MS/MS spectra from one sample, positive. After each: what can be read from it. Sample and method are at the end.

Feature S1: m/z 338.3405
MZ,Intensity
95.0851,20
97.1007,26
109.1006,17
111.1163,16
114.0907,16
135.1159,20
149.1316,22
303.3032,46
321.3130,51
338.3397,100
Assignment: Likely formula C22H43NO ([M+H]+, ion C22H44NO+). Confidence 0.96. Elutes at 1.4 min.
Fragment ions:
95.0851: C7H11+
97.1007: C7H13+
109.1006: C8H13+
111.1163: C8H15+
114.0907: C6H12NO+
135.1159: C10H15+
149.1316: C11H17+
303.3032: C22H39+ (loss of H2O + NH3)
321.3130: C22H41O+ (loss of NH3)
338.3397: precursor

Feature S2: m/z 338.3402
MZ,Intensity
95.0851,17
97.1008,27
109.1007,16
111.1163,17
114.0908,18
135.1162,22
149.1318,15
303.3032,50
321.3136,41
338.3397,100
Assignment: Likely formula C22H43NO ([M+H]+, ion C22H44NO+). Class: Fatty Acyls. Confidence 0.97. Elutes at 7.5 min.
Fragment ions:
95.0851: C7H11+
97.1008: C7H13+
109.1007: C8H13+
111.1163: C8H15+
114.0908: C6H12NO+
135.1162: C10H15+
149.1318: C11H17+
303.3032: C22H39+ (loss of H2O + NH3)
321.3136: C22H41O+ (loss of NH3)
338.3397: precursor

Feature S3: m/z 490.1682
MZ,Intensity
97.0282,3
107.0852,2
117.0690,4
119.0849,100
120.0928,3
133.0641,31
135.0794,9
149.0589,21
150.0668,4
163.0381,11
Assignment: Formula only (level 4): ion C24H28NO10+; adduct uncertain. Elutes at 8.5 min.
Fragment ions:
119.0849: C9H11+
133.0641: C9H9O+
135.0794: C9H11O+
149.0589: C9H9O2+
163.0381: C9H7O3+

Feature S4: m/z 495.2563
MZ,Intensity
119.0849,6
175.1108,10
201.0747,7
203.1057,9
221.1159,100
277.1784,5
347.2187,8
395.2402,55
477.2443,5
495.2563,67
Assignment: The ion is best explained as C26H39O9+. Elutes at 8.9 min.
Fragment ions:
119.0849: C9H11+
175.1108: C12H15O+
201.0747: C9H13O5+
203.1057: C13H15O2+
221.1159: C13H17O3+
277.1784: C17H25O3+
347.2187: C21H31O4+
395.2402: C22H35O6+
477.2443: C26H37O8+ (loss of H2O)
495.2563: precursor

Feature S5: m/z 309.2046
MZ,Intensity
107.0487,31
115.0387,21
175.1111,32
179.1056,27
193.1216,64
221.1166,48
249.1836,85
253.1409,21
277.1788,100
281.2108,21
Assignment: Composition C18H29O4+; not identified further. Confidence 0.93. Elutes at 11.7 min.
Fragment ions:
107.0487: C7H7O+
115.0387: C5H7O3+
175.1111: C12H15O+
179.1056: C11H15O2+
193.1216: C12H17O2+
221.1166: C13H17O3+ (loss of C5H12O)
249.1836: C16H25O2+ (loss of C2H4O2)
277.1788: C17H25O3+ (loss of CH4O)
281.2108: C17H29O3+ (loss of CO)

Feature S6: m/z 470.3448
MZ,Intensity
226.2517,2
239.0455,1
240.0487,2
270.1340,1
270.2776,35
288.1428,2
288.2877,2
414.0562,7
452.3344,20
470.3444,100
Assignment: C26H48NO6+ fits the precursor and fragments; [M+H]+ of C26H47NO6. Structure not assigned. Elutes at 19.7 min.
Fragment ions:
226.2517: C15H32N+
270.2776: C17H36NO+
288.1428: C13H22NO6+
288.2877: C17H38NO2+
452.3344: C26H46NO5+ (loss of H2O)
470.3444: precursor

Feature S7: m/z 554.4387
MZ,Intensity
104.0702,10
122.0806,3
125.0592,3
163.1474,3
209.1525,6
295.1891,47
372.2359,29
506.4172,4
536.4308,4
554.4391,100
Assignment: Composition C32H60NO6+; not identified further. Confidence 0.92. Elutes at 21.0 min.
Fragment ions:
104.0702: C4H10NO2+
122.0806: C4H12NO3+
125.0592: C7H9O2+
163.1474: C12H19+
209.1525: C13H21O2+
295.1891: C17H27O4+
372.2359: C19H34NO6+
506.4172: C31H56NO4+ (loss of CH4O2)
554.4391: precursor

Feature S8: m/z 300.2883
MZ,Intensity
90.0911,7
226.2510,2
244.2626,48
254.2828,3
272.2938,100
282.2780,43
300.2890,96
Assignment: Likely formula C18H37NO2 ([M+H]+, ion C18H38NO2+). Confidence 0.99. Elutes at 21.1 min.
Fragment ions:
90.0911: C4H12NO+
244.2626: C15H34NO+ (loss of C3H4O)
272.2938: C17H38NO+ (loss of CO)
282.2780: C18H36NO+ (loss of H2O)
300.2890: precursor

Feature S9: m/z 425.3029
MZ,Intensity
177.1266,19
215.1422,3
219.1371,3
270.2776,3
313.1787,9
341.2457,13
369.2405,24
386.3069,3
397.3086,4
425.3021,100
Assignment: Composition C28H41O3+; not identified further. Confidence 0.94. Elutes at 23.1 min.
Fragment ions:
177.1266: C12H17O+
215.1422: C15H19O+
219.1371: C14H19O2+
313.1787: C20H25O3+
341.2457: C23H33O2+ (loss of C5H8O)
369.2405: C24H33O3+ (loss of C4H8)
397.3086: C27H41O2+ (loss of CO)
425.3021: precursor

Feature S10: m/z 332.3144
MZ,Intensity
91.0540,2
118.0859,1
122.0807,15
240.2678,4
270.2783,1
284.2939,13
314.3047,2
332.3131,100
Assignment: Tentative composition C19H42NO3+. Confidence 0.62. Elutes at 23.3 min.
Fragment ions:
91.0540: C7H7+
118.0859: C5H12NO2+
122.0807: C4H12NO3+
240.2678: C16H34N+ (loss of C3H8O3)
284.2939: C18H38NO+ (loss of CH4O2)
314.3047: C19H40NO2+ (loss of H2O)
332.3131: precursor

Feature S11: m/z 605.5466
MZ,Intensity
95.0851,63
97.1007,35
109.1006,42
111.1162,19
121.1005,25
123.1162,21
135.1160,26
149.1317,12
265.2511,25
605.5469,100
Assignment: Likely formula C39H74O5 ([M+H-H2O]+, ion C39H73O4+). Confidence 0.95. Elutes at 23.8 min.
Fragment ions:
95.0851: C7H11+
97.1007: C7H13+
109.1006: C8H13+
111.1162: C8H15+
121.1005: C9H13+
123.1162: C9H15+
135.1160: C10H15+
149.1317: C11H17+
265.2511: C18H33O+
605.5469: precursor

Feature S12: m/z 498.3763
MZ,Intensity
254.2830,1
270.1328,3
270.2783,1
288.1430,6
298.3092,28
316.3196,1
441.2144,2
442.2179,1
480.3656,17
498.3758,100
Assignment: Level 4: C28H51NO6 | [M+H]+. Elutes at 24.1 min.
Fragment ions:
254.2830: C17H36N+
270.1328: C13H20NO5+
270.2783: C17H36NO+
288.1430: C13H22NO6+
298.3092: C19H40NO+
316.3196: C19H42NO2+
480.3656: C28H50NO5+ (loss of H2O)
498.3758: precursor

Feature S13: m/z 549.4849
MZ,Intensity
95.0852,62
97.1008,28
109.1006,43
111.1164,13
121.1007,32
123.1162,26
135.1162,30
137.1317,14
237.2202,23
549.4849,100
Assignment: Composition C35H65O4+; not identified further. Confidence 0.99. Elutes at 24.2 min.
Fragment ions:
95.0852: C7H11+
97.1008: C7H13+
109.1006: C8H13+
111.1164: C8H15+
121.1007: C9H13+
123.1162: C9H15+
135.1162: C10H15+
137.1317: C10H17+
237.2202: C16H29O+
549.4849: precursor

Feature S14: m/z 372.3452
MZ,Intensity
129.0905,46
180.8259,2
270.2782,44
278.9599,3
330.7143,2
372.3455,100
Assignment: Composition C22H46NO3+; not identified further. Confidence 0.94. Elutes at 24.6 min.
Fragment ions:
129.0905: C7H13O2+
270.2782: C17H36NO+
372.3455: precursor

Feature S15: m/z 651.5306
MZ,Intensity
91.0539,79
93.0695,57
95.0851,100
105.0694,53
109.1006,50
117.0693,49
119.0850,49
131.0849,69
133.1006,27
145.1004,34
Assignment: Likely formula C43H72O5 ([M+H-H2O]+, ion C43H71O4+). Class: Glycerolipids. Confidence 0.95. Elutes at 25.9 min.
Fragment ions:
91.0539: C7H7+
93.0695: C7H9+
95.0851: C7H11+
105.0694: C8H9+
109.1006: C8H13+
117.0693: C9H9+
119.0850: C9H11+
131.0849: C10H11+
133.1006: C10H13+
145.1004: C11H13+

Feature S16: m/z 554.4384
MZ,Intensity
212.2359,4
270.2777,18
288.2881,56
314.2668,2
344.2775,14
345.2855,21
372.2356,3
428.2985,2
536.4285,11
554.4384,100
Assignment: Tentative composition C32H60NO6+. Confidence 0.82. Elutes at 25.9 min.
Fragment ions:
212.2359: C14H30N+
270.2777: C17H36NO+
288.2881: C17H38NO2+
344.2775: C19H38NO4+
372.2356: C19H34NO6+
428.2985: C23H42NO6+
536.4285: C32H58NO5+ (loss of H2O)
554.4384: precursor

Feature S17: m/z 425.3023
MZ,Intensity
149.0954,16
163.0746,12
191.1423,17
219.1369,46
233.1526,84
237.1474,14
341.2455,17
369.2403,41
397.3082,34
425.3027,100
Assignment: Composition C28H41O3+; not identified further. Confidence 0.99. Elutes at 26.4 min.
Fragment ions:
149.0954: C10H13O+
163.0746: C10H11O2+
191.1423: C13H19O+
219.1369: C14H19O2+
233.1526: C15H21O2+
237.1474: C14H21O3+
341.2455: C23H33O2+ (loss of C5H8O)
369.2403: C24H33O3+ (loss of C4H8)
397.3082: C27H41O2+ (loss of CO)
425.3027: precursor

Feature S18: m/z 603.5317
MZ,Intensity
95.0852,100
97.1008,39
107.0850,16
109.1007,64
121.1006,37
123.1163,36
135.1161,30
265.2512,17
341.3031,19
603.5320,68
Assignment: Composition C39H71O4+; not identified further. Class: Glycerolipids. Confidence 1.00. Elutes at 27.2 min.
Fragment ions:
95.0852: C7H11+
97.1008: C7H13+
107.0850: C8H11+
109.1007: C8H13+
121.1006: C9H13+
123.1163: C9H15+
135.1161: C10H15+
265.2512: C18H33O+
341.3031: C21H41O3+
603.5320: precursor

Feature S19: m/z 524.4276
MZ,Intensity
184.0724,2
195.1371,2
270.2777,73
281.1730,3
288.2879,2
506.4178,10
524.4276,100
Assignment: Tentative composition C31H58NO5+. Confidence 0.51. Elutes at 27.7 min.
Fragment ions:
270.2777: C17H36NO+
506.4178: C31H56NO4+ (loss of H2O)
524.4276: precursor

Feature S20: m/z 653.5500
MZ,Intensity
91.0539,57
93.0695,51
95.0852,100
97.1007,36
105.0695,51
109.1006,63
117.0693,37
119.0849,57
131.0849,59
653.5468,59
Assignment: Composition C43H73O4+; not identified further. Confidence 0.98. Elutes at 28.1 min.
Fragment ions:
91.0539: C7H7+
93.0695: C7H9+
95.0852: C7H11+
97.1007: C7H13+
105.0695: C8H9+
109.1006: C8H13+
117.0693: C9H9+
119.0849: C9H11+
131.0849: C10H11+
653.5468: precursor

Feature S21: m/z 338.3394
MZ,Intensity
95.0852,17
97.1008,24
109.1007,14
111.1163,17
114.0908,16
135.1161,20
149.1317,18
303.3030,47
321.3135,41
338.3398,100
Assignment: Likely formula C22H43NO ([M+H]+, ion C22H44NO+). Class: Fatty Acyls. Confidence 0.97. Elutes at 28.8 min.
Fragment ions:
95.0852: C7H11+
97.1008: C7H13+
109.1007: C8H13+
111.1163: C8H15+
114.0908: C6H12NO+
135.1161: C10H15+
149.1317: C11H17+
303.3030: C22H39+ (loss of H2O + NH3)
321.3135: C22H41O+ (loss of NH3)
338.3398: precursor

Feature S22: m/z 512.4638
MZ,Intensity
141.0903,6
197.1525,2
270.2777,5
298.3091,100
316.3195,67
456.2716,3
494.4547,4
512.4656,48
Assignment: Tentative composition C31H62NO4+. Confidence 0.73. Elutes at 28.9 min.
Fragment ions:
141.0903: C8H13O2+
270.2777: C17H36NO+
298.3091: C19H40NO+
316.3195: C19H42NO2+
512.4656: precursor

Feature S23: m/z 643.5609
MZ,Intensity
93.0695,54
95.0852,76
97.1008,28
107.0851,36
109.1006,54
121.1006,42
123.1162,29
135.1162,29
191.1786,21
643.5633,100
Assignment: Tentative composition C42H75O4+. Elutes at 28.9 min.
Fragment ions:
93.0695: C7H9+
95.0852: C7H11+
97.1008: C7H13+
107.0851: C8H11+
109.1006: C8H13+
121.1006: C9H13+
123.1162: C9H15+
135.1162: C10H15+
191.1786: C14H23+
643.5633: precursor

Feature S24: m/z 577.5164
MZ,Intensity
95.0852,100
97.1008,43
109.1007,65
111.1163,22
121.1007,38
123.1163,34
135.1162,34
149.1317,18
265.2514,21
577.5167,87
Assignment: Composition C37H69O4+; not identified further. Class: Glycerolipids. Confidence 1.00. Elutes at 29.0 min.
Fragment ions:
95.0852: C7H11+
97.1008: C7H13+
109.1007: C8H13+
111.1163: C8H15+
121.1007: C9H13+
123.1163: C9H15+
135.1162: C10H15+
149.1317: C11H17+
265.2514: C18H33O+
577.5167: precursor

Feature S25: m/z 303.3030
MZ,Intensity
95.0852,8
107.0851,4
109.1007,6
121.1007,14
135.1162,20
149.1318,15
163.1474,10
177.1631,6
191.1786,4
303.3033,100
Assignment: Composition C22H39+; not identified further. Confidence 1.00. Elutes at 29.1 min.
Chance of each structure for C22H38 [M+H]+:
CCC=CCC=CCC=CCC=CCCCCCCCCC (in silico): 0.11
none of these: 0.89
Fragment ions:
95.0852: C7H11+
107.0851: C8H11+
109.1007: C8H13+
121.1007: C9H13+
135.1162: C10H15+
149.1318: C11H17+
163.1474: C12H19+
177.1631: C13H21+
191.1786: C14H23+
303.3033: precursor

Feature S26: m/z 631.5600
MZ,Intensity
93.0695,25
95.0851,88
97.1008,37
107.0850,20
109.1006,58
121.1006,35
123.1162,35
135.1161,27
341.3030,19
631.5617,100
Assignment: Tentative composition C41H75O4+. Elutes at 31.7 min.
Fragment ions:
93.0695: C7H9+
95.0851: C7H11+
97.1008: C7H13+
107.0850: C8H11+
109.1006: C8H13+
121.1006: C9H13+
123.1162: C9H15+
135.1161: C10H15+
341.3030: C21H41O3+
631.5617: precursor

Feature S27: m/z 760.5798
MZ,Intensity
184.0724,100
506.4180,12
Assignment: Likely formula C42H82NO8P ([M+H]+, ion C42H83NO8P+). Class: Glycerophospholipids. Confidence 0.99. Elutes at 31.8 min.
Fragment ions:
184.0724: C5H15NO4P+
506.4180: C31H56NO4+

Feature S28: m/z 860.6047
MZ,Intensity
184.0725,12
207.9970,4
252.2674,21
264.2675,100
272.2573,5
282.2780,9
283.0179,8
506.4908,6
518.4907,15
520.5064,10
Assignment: Likely formula C46H85NO13 ([M+H]+, ion C46H86NO13+). Confidence 0.99. Elutes at 32.3 min.
Fragment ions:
184.0725: C9H12O4+•
252.2674: C17H34N+
264.2675: C18H34N+
272.2573: C16H34NO2+
282.2780: C18H36NO+
506.4908: C33H64NO2+
518.4907: C34H64NO2+
520.5064: C34H66NO2+

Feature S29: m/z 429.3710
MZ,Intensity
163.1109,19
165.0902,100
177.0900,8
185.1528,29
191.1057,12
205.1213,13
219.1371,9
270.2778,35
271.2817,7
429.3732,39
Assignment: Composition C29H49O2+; not identified further. Confidence 0.99. Elutes at 32.6 min.
Chance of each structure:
Cc1c(C)c2c(c(C)c1O)C=CC(C)(CCCC(C)CCCC(C)CCCC(C)C)O2 as [M+H]+: 0.12
Tocopherylquinone, CC1=C(C)C(=O)C(CCC(C)(O)CCCC(C)CCCC(C)CCCC(C)C)=C(C)C1=O as [M+H-H2O]+: 0.09
Cc1c(C)c2c(c(C)c1O)CCC(C)(CCCC(C)CCCC(C)CCCC(C)(C)O)O2 as [M+H-H2O]+: 0.04
13-hydroxy-alpha-tocopherol, Cc1c(C)c2c(c(C)c1O)CCC(C)(CCCC(C)CCCC(C)CCCC(C)CO)O2 as [M+H-H2O]+: 0.03
none of these: 0.72
Fragment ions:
163.1109: C11H15O+
165.0902: C10H13O2+
177.0900: C11H13O2+
185.1528: C11H21O2+
191.1057: C12H15O2+
205.1213: C13H17O2+
219.1371: C14H19O2+
429.3732: precursor

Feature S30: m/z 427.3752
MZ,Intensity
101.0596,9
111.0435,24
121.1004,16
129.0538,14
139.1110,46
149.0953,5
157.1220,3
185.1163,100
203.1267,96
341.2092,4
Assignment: Likely formula C26H50O4 ([M+H]+, ion C26H51O4+). Confidence 0.99. Elutes at 32.9 min.
Chance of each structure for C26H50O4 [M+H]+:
bis (2ethylhexyl) sebacate, CCCCC(CC)COC(=O)CCCCCCCCC(=O)OCC(CC)CCCC: 0.22
Dioctyl sebacate, CCCCCCCCOC(=O)CCCCCCCCC(=O)OCCCCCCCC: 0.09
none of these: 0.69
Fragment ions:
101.0596: C5H9O2+
111.0435: C6H7O2+
121.1004: C9H13+
129.0538: C6H9O3+
139.1110: C9H15O+
149.0953: C10H13O+
185.1163: C10H17O3+
203.1267: C10H19O4+

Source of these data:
Source: Homo sapiens
MS platform: LTQ Orbitrap Velos
Preparation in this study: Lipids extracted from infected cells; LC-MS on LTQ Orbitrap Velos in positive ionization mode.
Sample metadata: material: cells; time: 12 h post-infection; treatment: icSARS-CoV infection; strain: 2B4; method: lipidomics, positive ionization, LTQ Orbitrap Velos; dose: MOI 5
Title: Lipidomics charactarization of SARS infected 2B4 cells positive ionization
